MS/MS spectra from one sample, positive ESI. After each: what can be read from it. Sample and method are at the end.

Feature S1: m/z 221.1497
70.065 | 6 "C4H8N+ (C5H13NO4 lost)"; 72.081 | 100 "C4H10N+ (C5H11NO4 lost)"; 73.084 | 1; 84.081 | 5 "C5H10N+ (C4H11NO4 lost)"; 89.107 | 3; 90.977 | 9; 114.091 | 2; 136.996 | 4; 144.102 | 7 "C7H14NO2+ (C2H7NO2 lost)"; 155.007 | 2; 164.991 | 4; 168.102 | 13 "C9H14NO2+ (2 H2O + NH3 lost)"; 174.975 | 4; 185.128 | 9 "C9H17N2O2+ (2 H2O lost)"; 186.112 | 22 "C9H16NO3+ (H2O + NH3 lost)"; 192.986 | 31; 193.987 | 3; 202.970 | 26; 203.138 | 6 "C9H19N2O3+ (H2O lost)"; 203.972 | 3; 204.123 | 14 "C9H18NO4+ (NH3 lost)"; 221.150 | 17 "C9H21N2O4+ precursor"
Identity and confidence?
C9H21N2O4+; most likely C9H20N2O4 as [M+H]+. No structure assigned. Class: Organooxygen compounds. (p = 0.97). It comes off at 14 s.
Chance of each structure for C9H20N2O4 [M+H]+: NCCCCNCC(=O)C(O)C(O)CO (in silico): 0.18 | 2-(4-aminobutylamino)oxane-3,4,5-triol, NCCCCNC1OCC(O)C(O)C1O: 0.03 | not listed: 0.79

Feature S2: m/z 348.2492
70.066 | 12 "C4H8N+"; 72.081 | 16 "C4H10N+"; 84.081 | 21 "C5H10N+"; 114.092 | 4 "C6H12NO+"; 128.107 | 100 "C7H14NO+"; 129.102 | 15 "C6H13N2O+"; 129.111 | 9; 136.062 | 25; 144.102 | 19 "C7H14NO2+"; 148.061 | 4 "C5H10NO4+"; 150.092 | 9 "C9H12NO+ (C7H22N2O4 lost)"; 168.103 | 13 "C9H14NO2+ (C7H20N2O3 lost)"; 173.129 | 12 "C8H17N2O2+ (C8H17NO3 lost)"; 186.112 | 43 "C9H16NO3+ (C7H18N2O2 lost)"; 187.107 | 19 "C8H15N2O3+ (C8H19NO2 lost)"; 197.165 | 5 "C11H21N2O+ (C5H13NO4 lost)"; 199.180 | 53 "C11H23N2O+ (C5H11NO4 lost)"; 204.123 | 49 "C9H18NO4+ (C7H16N2O lost)"; 216.208 | 10 "C11H26N3O+ (C5H8O4 lost)"; 229.020 | 4; 312.229 | 14 "C16H30N3O3+ (2 H2O lost)"; 348.249 | 40 "C16H34N3O5+ precursor"
What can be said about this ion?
C16H34N3O5+; most likely C16H33N3O5 as [M+H]+. No structure assigned. (p = 0.94). It comes off at 20 s.

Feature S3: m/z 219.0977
56.050 | 26 "C3H6N+ (C5H9NO5 lost)"; 72.081 | 28 "C4H10N+ (C4H5NO5 lost)"; 74.060 | 100 "C3H8NO+ (C5H7NO4 lost)"; 84.045 | 23 "C4H6NO+ (C4H9NO4 lost)"; 84.081 | 58 "C5H10N+ (C3H5NO5 lost)"; 86.097 | 34 "C5H12N+ (C3H3NO5 lost)"; 88.039 | 15 "C3H6NO2+ (C5H9NO3 lost)"; 97.029 | 16 "C5H5O2+ (C3H10N2O3 lost)"; 98.975 | 21; 101.060 | 16 "C5H9O2+ (C3H6N2O3 lost)"; 102.055 | 32 "C4H8NO2+ (C4H7NO3 lost)"; 118.086 | 22 "C5H12NO2+ (C3H3NO3 lost)"; 128.071 | 18 "C6H10NO2+ (C2H5NO3 lost)"; 130.050 | 37 "C5H8NO3+ (C3H7NO2 lost)"; 130.086 | 17 "C6H12NO2+ (C2H3NO3 lost)"; 147.014 | 21; 148.060 | 100 "C5H10NO4+ (C3H5NO lost)"; 159.014 | 14; 172.097 | 16; 173.129 | 20; 177.061 | 20; 200.128 | 38
Which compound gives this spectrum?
C8H15N2O5+; most likely C8H14N2O5 as [M+H]+. No structure assigned. (p = 0.98). It comes off at 21 s.

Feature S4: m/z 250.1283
72.081 | 32 "C4H10N+ (C6H10O6 lost)"; 74.060 | 7 "C3H8NO+ (C7H12O5 lost)"; 84.081 | 15 "C5H10N+ (C5H10O6 lost)"; 97.028 | 6 "C5H5O2+ (C5H15NO4 lost)"; 100.076 | 15 "C5H10NO+ (C5H10O5 lost)"; 101.060 | 14 "C5H9O2+ (C5H11NO4 lost)"; 112.076 | 6 "C6H10NO+ (C4H10O5 lost)"; 118.086 | 6 "C5H12NO2+ (C5H8O4 lost)"; 130.086 | 10 "C6H12NO2+ (C4H8O4 lost)"; 134.027 | 14; 135.016 | 14; 148.075 | 7 "C9H10NO+ (CH10O5 lost)"; 150.092 | 7 "C9H12NO+ (CH8O5 lost)"; 178.086 | 9 "C10H12NO2+ (H8O4 lost)"; 186.112 | 16 "C9H16NO3+ (CH2O2 + H2O lost)"; 196.097 | 22 "C10H14NO3+ (3 H2O lost)"; 214.107 | 23 "C10H16NO4+ (2 H2O lost)"; 227.009 | 6; 231.141 | 7; 232.082 | 7; 232.118 | 100 "C10H18NO5+ (H2O lost)"; 250.132 | 16
What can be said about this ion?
C10H20NO6+; most likely C10H19NO6 as [M+H]+. No structure assigned. (p = 0.88). It comes off at 22 s.
Chance of each structure for C10H19NO6 [M+H]+: CC(C)C(NCC(=O)C(O)C(O)CO)C(=O)O: 0.07 | CC(C)C(NCC1(O)OCC(O)C1O)C(=O)O (in silico): 0.07 | not listed: 0.86

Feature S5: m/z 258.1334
70.065 | 18 "C4H8N+ (C8H12O5 lost)"; 81.034 | 20 "C5H5O+ (C7H15NO4 lost)"; 84.045 | 14 "C4H6NO+ (C8H14O4 lost)"; 84.081 | 24 "C5H10N+ (C7H10O5 lost)"; 86.097 | 31 "C5H12N+ (C7H8O5 lost)"; 96.044 | 14 "C5H6NO+ (C7H14O4 lost)"; 97.028 | 61 "C5H5O2+ (C7H15NO3 lost)"; 104.107 | 92 "C5H14NO+ (C7H6O4 lost)"; 108.044 | 6 "C6H6NO+ (C6H14O4 lost)"; 112.039 | 36 "C5H6NO2+ (C7H14O3 lost)"; 125.000 | 14; 126.092 | 6 "C7H12NO+ (C5H8O4 lost)"; 129.102 | 17; 138.055 | 15 "C7H8NO2+ (C5H12O3 lost)"; 140.068 | 8; 143.058 | 45; 156.066 | 6 "C7H10NO3+ (C5H10O2 lost)"; 164.107 | 38 "C10H14NO+ (C2H6O4 lost)"; 184.073 | 6; 210.113 | 48 "C11H16NO3+ (CH4O2 lost)"; 212.128 | 97 "C11H18NO3+ (CH2O2 lost)"; 258.134 | 100 "C12H20NO5+ precursor"
Identity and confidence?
Composition C12H20NO5+; not identified further. (p = 0.99). It comes off at 24 s.

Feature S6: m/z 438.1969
66.889 | 3; 69.034 | 8 "C4H5O+"; 81.034 | 8 "C5H5O+"; 85.029 | 26 "C4H5O2+"; 86.097 | 37 "C5H12N+"; 88.039 | 17 "C3H6NO2+"; 97.029 | 18 "C5H5O2+"; 127.039 | 7 "C6H7O3+"; 132.102 | 31 "C6H14NO2+"; 143.058 | 7; 144.103 | 16 "C7H14NO2+"; 164.107 | 8 "C10H14NO+"; 208.077 | 4; 210.112 | 26 "C11H16NO3+"; 212.128 | 8 "C11H18NO3+"; 230.139 | 44 "C11H20NO4+"; 248.149 | 7 "C11H22NO5+ (C7H10O6 lost)"; 258.134 | 69 "C12H20NO5+ (C6H12O6 lost)"; 276.144 | 100 "C12H22NO6+ (C6H10O5 lost)"; 438.196 | 9 "C18H32NO11+ precursor"
What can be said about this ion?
Composition C18H32NO11+; not identified further. (p = 0.92). It comes off at 24 s.

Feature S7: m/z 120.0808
79.054 | 1; 91.054 | 3 "C7H7+ (CH3N lost)"; 93.070 | 10 "C7H9+ (HCN lost)"; 103.054 | 32 "C8H7+ (NH3 lost)"; 104.057 | 1; 118.065 | 1; 120.081 | 100 "C8H10N+ precursor"
Identity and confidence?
Composition C8H10N+; not identified further. (p = 1.00). It comes off at 29 s.

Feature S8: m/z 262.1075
72.081 | 12 "C4H10N+ (C10H6O4 lost)"; 84.081 | 40 "C5H10N+ (C9H6O4 lost)"; 86.097 | 22; 91.054 | 71 "C7H7+ (C7H9NO4 lost)"; 97.029 | 12 "C5H5O2+ (C9H11NO2 lost)"; 103.054 | 11 "C8H7+ (C6H9NO4 lost)"; 108.045 | 13 "C6H6NO+ (C8H10O3 lost)"; 112.076 | 9 "C6H10NO+ (C8H6O3 lost)"; 114.055 | 9 "C5H8NO2+ (C9H8O2 lost)"; 120.081 | 49 "C8H10N+ (C6H6O4 lost)"; 130.065 | 58 "C9H8N+ (C5H8O4 lost)"; 130.087 | 22 "C6H12NO2+ (C8H4O2 lost)"; 131.049 | 13 "C9H7O+ (C5H9NO3 lost)"; 156.081 | 62 "C11H10N+ (C3H6O4 lost)"; 156.103 | 9; 170.097 | 12 "C12H12N+ (C2H4O4 lost)"; 198.092 | 37 "C13H12NO+ (CH2O2 + H2O lost)"; 201.064 | 8; 216.103 | 37 "C13H14NO2+ (CH2O2 lost)"; 216.125 | 27; 244.098 | 24 "C14H14NO3+ (H2O lost)"; 262.107 | 100 "C14H16NO4+ precursor"
Identity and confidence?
Composition C14H16NO4+; not identified further. (p = 0.99). It comes off at 32 s.

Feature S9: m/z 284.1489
84.045 | 3; 105.070 | 53 "C8H9+ (C6H13NO5 lost)"; 132.080 | 3; 134.096 | 37 "C9H12N+ (C5H10O5 lost)"; 144.131 | 3; 146.097 | 3; 152.192 | 4; 180.102 | 3; 180.234 | 4; 223.033 | 3; 236.287 | 3; 248.128 | 8 "C14H18NO3+ (2 H2O lost)"; 266.138 | 100 "C14H20NO4+ (H2O lost)"; 267.141 | 5; 284.151 | 4 "C14H22NO5+ precursor"
What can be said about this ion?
C14H22NO5+; most likely C14H21NO5 as [M+H]+. No structure assigned. (p = 0.97). It comes off at 39 s.
Chance of each structure for C14H21NO5 [M+H]+: 3,4,5,6-tetrahydroxy-2-(2-phenylethylamino)hexanal, O=CC(NCCc1ccccc1)C(O)C(O)C(O)CO: 0.14 | OCC1OC(O)(CNCCc2ccccc2)C(O)C1O (in silico): 0.05 | OC1COC(O)(CNCCc2ccccc2)C(O)C1O (in silico): 0.05 | OCC1(O)OC(CNCCc2ccccc2)C(O)C1O: 0.03 | not listed: 0.73

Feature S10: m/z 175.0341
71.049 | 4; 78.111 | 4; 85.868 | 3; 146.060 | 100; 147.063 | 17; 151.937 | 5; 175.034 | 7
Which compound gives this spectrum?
Unassigned. It comes off at 68 s.

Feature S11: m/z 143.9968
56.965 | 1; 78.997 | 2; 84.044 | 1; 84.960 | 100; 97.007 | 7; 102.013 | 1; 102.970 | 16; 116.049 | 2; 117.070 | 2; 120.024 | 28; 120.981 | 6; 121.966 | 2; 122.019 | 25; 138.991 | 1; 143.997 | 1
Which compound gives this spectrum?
Unassigned. It comes off at 106 s.

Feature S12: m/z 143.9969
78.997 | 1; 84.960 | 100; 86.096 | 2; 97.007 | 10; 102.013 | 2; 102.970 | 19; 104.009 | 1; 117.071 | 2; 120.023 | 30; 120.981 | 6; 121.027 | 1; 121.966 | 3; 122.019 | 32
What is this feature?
Unassigned. It comes off at 116 s.

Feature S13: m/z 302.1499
70.065 | 24 "C4H8N+"; 114.055 | 16 "C5H8NO2+ (C11H12N2O lost)"; 116.071 | 25 "C5H10NO2+ (C11H10N2O lost)"; 130.065 | 6 "C9H8N+ (C7H12N2O3 lost)"; 132.081 | 10 "C9H10N+ (C7H10N2O3 lost)"; 144.081 | 9 "C10H10N+ (C6H10N2O3 lost)"; 147.114 | 7; 159.091 | 100 "C10H11N2+ (C6H9NO3 lost)"; 170.061 | 24 "C11H8NO+ (C5H12N2O2 lost)"; 171.076 | 7 "C7H11N2O3+ (C9H9N lost)"; 285.124 | 33 "C16H17N2O3+ (NH3 lost)"
What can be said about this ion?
trp-pro, NC(Cc1c[nH]c2ccccc12)C(=O)N1CCCC1C(=O)O or a close isomer (C16H19N3O3, [M+H]+). Class: Carboxylic acids and derivatives. (p = 0.94). It comes off at 151 s.
Chance of each structure for C16H19N3O3 [M+H]+: trp-pro, NC(Cc1c[nH]c2ccccc12)C(=O)N1CCCC1C(=O)O: 0.94 | not listed: 0.06

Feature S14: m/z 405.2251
146.146 | 1; 305.982 | 1; 387.215 | 12 "C21H32NaO5+ (H2O lost)"; 388.217 | 1; 405.225 | 100 "C21H34NaO6+ precursor"
Best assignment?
Composition C21H34NaO6+; not identified further. (p = 0.93). It comes off at 156 s.
Chance of each structure for C21H34O6 [M+Na]+: Bicycloalternarene B, CC(=CCCC(C)(O)C1CC2=C(CCC(O)C2=O)O1)CCC(O)C(C)(C)O: 0.22 | Bicycloalternarene A, CC(C)=CCCC(C)(O)C(O)CCC(C)(O)C1CC2=C(CCC(O)C2=O)O1: 0.07 | not listed: 0.71

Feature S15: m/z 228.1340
52.925 | 2; 69.070 | 7 "C5H9+ (C5H9N3O3 lost)"; 70.065 | 12 "C4H8N+ (C6H10N2O3 lost)"; 86.096 | 100 "C5H12N+ (C5H6N2O3 lost)"; 87.055 | 6 "C3H7N2O+ (C7H11NO2 lost)"; 87.100 | 4; 98.024 | 5 "C4H4NO2+ (C6H14N2O lost)"; 138.092 | 3; 141.102 | 17 "C7H13N2O+ (C3H5NO2 lost)"; 155.118 | 27 "C8H15N2O+ (C2H3NO2 lost)"; 157.061 | 22 "C6H9N2O3+ (C4H9N lost)"; 183.113 | 12 "C9H15N2O2+ (CH3NO lost)"; 191.855 | 3; 200.140 | 25 "C9H18N3O2+ (CO lost)"; 202.134 | 4
Best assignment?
Composition C10H18N3O3+; not identified further. This ion alone may not settle the call. (p = 0.93). It comes off at 159 s.

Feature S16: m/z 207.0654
61.039 | 3; 73.915 | 4; 84.960 | 47; 91.054 | 41 "C7H7+ benzyl/tropylium"; 92.057 | 4; 119.049 | 82 "C8H7O+ (C3H4O3 lost)"; 143.997 | 5; 147.044 | 76 "C9H7O2+ coumaroyl acylium"; 161.133 | 5; 175.039 | 100 "C10H7O3+ (CH4O lost)"; 192.042 | 26 "C10H8O4+•"; 207.065 | 56 "C11H11O4+ precursor"
What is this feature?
Neutral formula C11H12O5 ([M+H-H2O]+); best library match Sinapic acid, SMILES C(=Cc1cc(OC)c(O)c(OC)c1)C(=O)O. It comes off at 176 s.

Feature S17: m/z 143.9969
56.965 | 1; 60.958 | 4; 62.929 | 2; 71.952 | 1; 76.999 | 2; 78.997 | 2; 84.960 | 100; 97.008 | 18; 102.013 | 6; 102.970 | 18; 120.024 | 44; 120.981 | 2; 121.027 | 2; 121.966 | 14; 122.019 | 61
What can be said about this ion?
Unassigned. It comes off at 184 s.

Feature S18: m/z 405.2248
172.867 | 1; 387.214 | 11 "C21H32NaO5+ (H2O lost)"; 388.220 | 1; 405.225 | 100 "C21H34NaO6+ precursor"
What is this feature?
Composition C21H34NaO6+; not identified further. (p = 0.91). It comes off at 185 s.
Chance of each structure for C21H34O6 [M+Na]+: Bicycloalternarene B, CC(=CCCC(C)(O)C1CC2=C(CCC(O)C2=O)O1)CCC(O)C(C)(C)O: 0.22 | Stemphyloxin I, CCC(CO)C1C(C)(O)C(=O)C2CC(C)(O)CC(C)C2C1(C)C(=O)C=CO: 0.09 | Bicycloalternarene A, CC(C)=CCCC(C)(O)C(O)CCC(C)(O)C1CC2=C(CCC(O)C2=O)O1: 0.08 | not listed: 0.61

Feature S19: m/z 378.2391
70.065 | 4; 72.081 | 31 "C4H10N+"; 86.096 | 100 "C5H12N+"; 120.081 | 5 "C8H10N+"; 142.069 | 4; 166.086 | 5 "C9H12NO2+"; 185.165 | 57 "C10H21N2O+ (C10H11NO3 lost)"; 186.167 | 6; 213.159 | 28 "C11H21N2O2+ (C9H11NO2 lost)"; 255.008 | 4; 309.251 | 4
Identity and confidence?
C20H32N3O4+; most likely C20H31N3O4 as [M+H]+. No structure assigned. (p = 0.99). It comes off at 185 s.
Chance of each structure for C20H31N3O4 [M+H]+: Ile-Val-Phe, CCC(C)C(N)C(=O)NC(C(=O)NC(Cc1ccccc1)C(=O)O)C(C)C: 0.44 | Leu-Val-Phe, CC(C)CC(N)C(=O)NC(C(=O)NC(Cc1ccccc1)C(=O)O)C(C)C: 0.04 | Val-Ile-Phe, CCC(C)C(NC(=O)C(N)C(C)C)C(=O)NC(Cc1ccccc1)C(=O)O: 0.03 | not listed: 0.49

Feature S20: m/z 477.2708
67.084 | 4; 70.065 | 7 "C4H8N+"; 74.060 | 5 "C3H8NO+"; 86.096 | 13 "C5H12N+"; 101.071 | 8 "C4H9N2O+"; 116.070 | 65 "C5H10NO2+"; 120.081 | 71 "C8H10N+"; 187.144 | 100 "C9H19N2O2+"; 215.139 | 57 "C10H19N2O3+"; 263.139 | 59 "C14H19N2O3+"; 318.819 | 5; 362.207 | 8 "C19H28N3O4+ (C5H9NO2 lost)"
Which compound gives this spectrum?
C24H37N4O6+; most likely C24H36N4O6 as [M+H]+. No structure assigned. (p = 0.99). It comes off at 188 s.
Chance of each structure for C24H36N4O6 [M+H]+: CCC(C)C(NC(=O)C(N)C(C)O)C(=O)NC(Cc1ccccc1)C(=O)N1CCCC1C(=O)O (in silico): 0.19 | CC(C)CC(NC(=O)C(N)C(C)O)C(=O)NC(Cc1ccccc1)C(=O)N1CCCC1C(=O)O (in silico): 0.03 | not listed: 0.78

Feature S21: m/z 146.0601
84.045 | 1; 86.097 | 1; 91.054 | 2 "C7H7+ (C2HNO lost)"; 94.948 | 1; 97.008 | 1; 102.989 | 1; 105.070 | 2; 118.065 | 4 "C8H8N+ (CO lost)"; 119.085 | 1; 122.019 | 11; 123.023 | 1; 123.965 | 1; 124.015 | 1; 128.049 | 11 "C9H6N+ (H2O lost)"; 128.908 | 1; 128.951 | 1; 146.060 | 100 "C9H8NO+ precursor"
What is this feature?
Composition C9H8NO+; not identified further. (p = 0.98). It comes off at 191 s.

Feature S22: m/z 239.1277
58.066 | 3; 83.085 | 5 "C6H11+ (C7H8O4 lost)"; 123.044 | 68 "C7H7O2+ (C6H12O2 lost)"; 130.165 | 4; 149.060 | 5 "C9H9O2+ (C4H10O2 lost)"; 161.060 | 26 "C10H9O2+ (C3H10O2 lost)"; 175.075 | 10 "C11H11O2+ (C2H8O2 lost)"; 203.107 | 100 "C13H15O2+ (2 H2O lost)"; 204.109 | 8; 221.117 | 21 "C13H17O3+ (H2O lost)"
Identity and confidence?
C13H19O4+; most likely C13H18O4 as [M+H]+. No structure assigned. (p = 0.94). It comes off at 222 s.
Chance of each structure for C13H18O4 [M+H]+: 7-(3,5-dihydroxyphenyl)heptanoic acid, O=C(O)CCCCCCc1cc(O)cc(O)c1 (in silico): 0.19 | not listed: 0.81

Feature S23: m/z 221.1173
93.070 | 6 "C7H9+ (C6H8O3 lost)"; 123.044 | 100 "C7H7O2+ (C6H10O lost)"; 133.101 | 6 "C10H13+ (C3H4O3 lost)"; 142.019 | 5; 149.059 | 10 "C9H9O2+ (C4H8O lost)"; 156.970 | 20; 161.060 | 51 "C10H9O2+ (C3H8O lost)"; 161.133 | 8; 175.028 | 12; 175.075 | 12 "C11H11O2+ (C2H6O lost)"; 193.158 | 33; 203.107 | 92 "C13H15O2+ (H2O lost)"; 203.146 | 6; 204.110 | 6; 221.117 | 27 "C13H17O3+ precursor"
Identity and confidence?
Composition C13H17O3+; not identified further. (p = 0.99) Possibly an in-source product of S22. It comes off at 223 s.

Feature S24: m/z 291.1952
57.034 | 8 "C3H5O+"; 105.070 | 7 "C8H9+ (C10H18O3 lost)"; 119.085 | 11 "C9H11+ (C9H16O3 lost)"; 149.096 | 32 "C10H13O+ (C8H14O2 lost)"; 166.086 | 13; 273.186 | 15; 291.195 | 100 "C18H27O3+ precursor"
Which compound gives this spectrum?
Composition C18H27O3+; not identified further. (p = 0.99). It comes off at 224 s.
Chance of each structure for C18H26O3 [M+H]+: Ecklonialactone A, CCC1OC(=O)CCCCC=CCC=CC2C1CC1OC12: 0.11 | COc1c(C)cc(CCC2(CC(=O)O)CCCC2)cc1C: 0.10 | C=C(C)C1OOC2(OC1C1CC1)C1CC3CC(C1)CC2C3: 0.09 | not listed: 0.70

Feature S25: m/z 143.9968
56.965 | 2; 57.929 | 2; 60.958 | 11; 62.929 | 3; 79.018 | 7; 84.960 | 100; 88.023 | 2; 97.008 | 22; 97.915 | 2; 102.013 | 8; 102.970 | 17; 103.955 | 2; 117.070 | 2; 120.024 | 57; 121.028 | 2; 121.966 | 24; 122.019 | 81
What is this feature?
No annotation. It comes off at 225 s.

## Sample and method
Organism or sample type: Rattus
MS platform: Q Exactive
Preparation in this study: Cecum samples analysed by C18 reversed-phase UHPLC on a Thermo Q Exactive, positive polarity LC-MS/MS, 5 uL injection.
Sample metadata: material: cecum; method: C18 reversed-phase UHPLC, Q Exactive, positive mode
Data set: SEED - Rat Cecum
